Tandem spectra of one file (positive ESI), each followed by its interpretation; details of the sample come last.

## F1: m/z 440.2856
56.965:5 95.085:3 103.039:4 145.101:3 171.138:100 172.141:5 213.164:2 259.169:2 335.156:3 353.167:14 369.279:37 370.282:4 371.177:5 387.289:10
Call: Likely formula C20H38O9 ([M+NH4]+, ion C20H42NO9+). Retention 313 s.
Ranked candidates for C20H38O9 [M+NH4]+: CCCCCCCC(=O)OCCOCCOCCOCCOCCOCC(=O)O: 0.48 | CCCCC(CC)C(=O)OCCOCCOCCOCCOCCOCC(=O)O: 0.14 | not listed: 0.38

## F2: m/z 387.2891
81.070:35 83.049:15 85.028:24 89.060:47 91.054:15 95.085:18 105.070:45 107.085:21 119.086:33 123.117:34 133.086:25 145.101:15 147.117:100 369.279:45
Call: Peaks explained: 369.279 C25H37O2+, 147.117 C11H15+, 105.070 C8H9+. The ion is C25H39O3+. Likely class: Prenol lipids. Retention 315 s.

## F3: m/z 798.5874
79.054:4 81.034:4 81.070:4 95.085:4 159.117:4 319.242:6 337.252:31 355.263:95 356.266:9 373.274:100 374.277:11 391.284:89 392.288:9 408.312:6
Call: The ion is C48H80NO8+. This ion alone may not settle the call. Retention 320 s.

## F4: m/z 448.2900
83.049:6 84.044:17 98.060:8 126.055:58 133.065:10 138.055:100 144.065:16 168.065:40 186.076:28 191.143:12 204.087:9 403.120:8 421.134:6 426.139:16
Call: Assigned ions: 168.065 C8H10NO3+, 138.055 C7H8NO2+, 126.055 C6H8NO2+. Likely formula C22H41NO8 ([M+H]+, ion C22H42NO8+). Retention 323 s.
Ranked candidates for C22H41NO8 [M+H]+: CC(=O)N(C(=O)CCCCCCCCCCCCCO)C1C(O)OC(CO)C(O)C1O (in silico): 0.09 | CCCCCCCCCCCC(O)CC(=O)C1(O)OC(CO)C(O)C(O)C1NC(C)=O: 0.05 | CCCCCCCCCCCC(O)CC(=O)OC1OC(CO)C(O)C(O)C1NC(C)=O: 0.05 | not listed: 0.81

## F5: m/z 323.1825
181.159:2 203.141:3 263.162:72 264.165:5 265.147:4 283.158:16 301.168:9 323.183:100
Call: Peaks explained: 263.162 C14H24NaO3+, 203.141 C12H20NaO+. Likely formula C16H28O5 ([M+Na]+, ion C16H28NaO5+). Retention 336 s.

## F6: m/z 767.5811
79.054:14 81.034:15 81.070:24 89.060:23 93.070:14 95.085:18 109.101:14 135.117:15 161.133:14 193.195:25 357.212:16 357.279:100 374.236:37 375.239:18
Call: The ion is C48H79O7+. This ion alone may not settle the call. Retention 339 s.

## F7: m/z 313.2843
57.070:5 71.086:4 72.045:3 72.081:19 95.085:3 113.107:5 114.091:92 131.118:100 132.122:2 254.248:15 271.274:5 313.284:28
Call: Fragments: 131.118 C6H15N2O+, 114.091 C6H12NO+, 72.081 C4H10N+. The ion is C18H37N2O2+. Retention 345 s.

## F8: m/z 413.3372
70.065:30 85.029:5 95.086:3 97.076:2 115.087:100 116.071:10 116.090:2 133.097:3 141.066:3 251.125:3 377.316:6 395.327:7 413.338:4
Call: Peaks explained: 395.327 C23H43N2O3+, 377.316 C23H41N2O2+, 116.071 C5H10NO2+, 115.087 C5H11N2O+, 85.029 C4H5O2+, 70.065 C4H8N+. Likely formula C23H44N2O4 ([M+H]+, ion C23H45N2O4+). Likely class: Carboxylic acids and derivatives. Retention 365 s.

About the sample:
Source: Homo sapiens
Instrument: Q Exactive
Study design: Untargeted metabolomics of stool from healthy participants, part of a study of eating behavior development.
Material: stool
Extract: ethanol-water (9:1)
Method: C18 RP-UHPLC, Q Exactive, positive mode
Clinical group: healthy
Dataset: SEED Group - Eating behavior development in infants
Keywords: Metabolomics
